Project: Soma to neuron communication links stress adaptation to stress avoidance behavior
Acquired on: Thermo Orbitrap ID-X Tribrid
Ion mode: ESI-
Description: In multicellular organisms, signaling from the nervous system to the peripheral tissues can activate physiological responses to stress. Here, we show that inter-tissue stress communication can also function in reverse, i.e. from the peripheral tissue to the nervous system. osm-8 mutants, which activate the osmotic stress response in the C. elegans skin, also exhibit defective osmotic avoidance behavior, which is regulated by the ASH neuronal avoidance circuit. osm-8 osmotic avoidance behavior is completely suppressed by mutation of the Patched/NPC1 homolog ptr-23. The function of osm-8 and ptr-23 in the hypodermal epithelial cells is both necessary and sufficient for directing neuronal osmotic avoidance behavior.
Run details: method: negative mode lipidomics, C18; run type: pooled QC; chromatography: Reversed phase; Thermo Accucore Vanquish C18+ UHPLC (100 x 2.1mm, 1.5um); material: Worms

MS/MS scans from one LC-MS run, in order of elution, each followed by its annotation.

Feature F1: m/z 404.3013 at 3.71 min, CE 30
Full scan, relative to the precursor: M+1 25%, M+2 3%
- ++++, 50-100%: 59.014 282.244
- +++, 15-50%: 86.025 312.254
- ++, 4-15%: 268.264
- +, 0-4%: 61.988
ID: Ion formula C21H42NO6-; adduct and structure open. This ion alone may not settle the call.
Fragment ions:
312.254 C18H34NO3- (C3H8O3 lost)
282.244 C17H32NO2- (C4H10O4 lost)
268.264 C17H34NO- (C4H8O5 lost)
86.025 C3H4NO2-
59.014 C2H3O2-

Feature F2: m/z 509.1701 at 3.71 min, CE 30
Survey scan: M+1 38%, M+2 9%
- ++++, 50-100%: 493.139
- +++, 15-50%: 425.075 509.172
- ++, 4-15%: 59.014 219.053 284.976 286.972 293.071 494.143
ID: C23H30FN4O4S2- fits the precursor and fragments; [M-H]- of C23H31FN4O4S2. Structure not assigned.
Fragment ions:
509.172 precursor
493.139 C22H26FN4O4S2- (CH4 lost)
425.075 C17H18FN4O4S2- (C6H12 lost)
293.071 C12H13N4O3S-
286.972 C8H4FN4O3S2-
284.976 C8H5N4O4S2-
219.053 C6H8FN4O4-
59.014 C2H3O2-

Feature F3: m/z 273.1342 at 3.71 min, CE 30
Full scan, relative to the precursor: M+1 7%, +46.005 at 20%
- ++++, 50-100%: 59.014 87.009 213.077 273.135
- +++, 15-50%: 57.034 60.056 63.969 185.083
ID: Ion formula C13H21O6-; adduct and structure open.
Fragment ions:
273.135 precursor
213.077 C10H13O5- (C3H8O lost)
87.009 C3H3O3- (C10H18O3 lost)
59.014 C2H3O2-
57.034 C3H5O-

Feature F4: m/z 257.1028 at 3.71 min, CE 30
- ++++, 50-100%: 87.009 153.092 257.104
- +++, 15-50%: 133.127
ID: Ion formula C12H17O6-; adduct and structure open.
Fragment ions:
257.104 precursor
153.092 C9H13O2- (C3H4O4 lost)
87.009 C3H3O3- (C9H14O3 lost)

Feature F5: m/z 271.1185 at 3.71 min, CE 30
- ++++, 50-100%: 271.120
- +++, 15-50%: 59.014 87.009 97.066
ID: Ion formula C13H19O6-; adduct and structure open.
Fragment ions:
271.120 precursor
97.066 C6H9O- (C7H10O5 lost)
87.009 C3H3O3- (C10H16O3 lost)
59.014 C2H3O2-

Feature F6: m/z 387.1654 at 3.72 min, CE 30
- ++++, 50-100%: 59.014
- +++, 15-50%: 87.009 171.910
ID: Ion formula C18H27O9-; adduct and structure open.
Fragment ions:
87.009 C3H3O3-
59.014 C2H3O2-

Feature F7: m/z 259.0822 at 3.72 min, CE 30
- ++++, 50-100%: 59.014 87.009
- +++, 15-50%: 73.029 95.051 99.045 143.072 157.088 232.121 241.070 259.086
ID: Ion formula C11H15O7-; adduct and structure open.
Fragment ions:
143.072 C7H11O3- (C4H4O4 lost)
99.045 C5H7O2- (C6H8O5 lost)
95.051 C6H7O- (C5H8O6 lost)
87.009 C3H3O3- (C8H12O4 lost)
73.029 C3H5O2- (C8H10O5 lost)
59.014 C2H3O2-

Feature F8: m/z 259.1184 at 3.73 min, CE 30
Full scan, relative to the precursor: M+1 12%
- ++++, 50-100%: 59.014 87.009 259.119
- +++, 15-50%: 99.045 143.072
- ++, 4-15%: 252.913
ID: Ion formula C12H19O6-; adduct and structure open.
Fragment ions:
259.119 precursor
143.072 C7H11O3- (C5H8O3 lost)
99.045 C5H7O2- (C7H12O4 lost)
87.009 C3H3O3- (C9H16O3 lost)
59.014 C2H3O2-
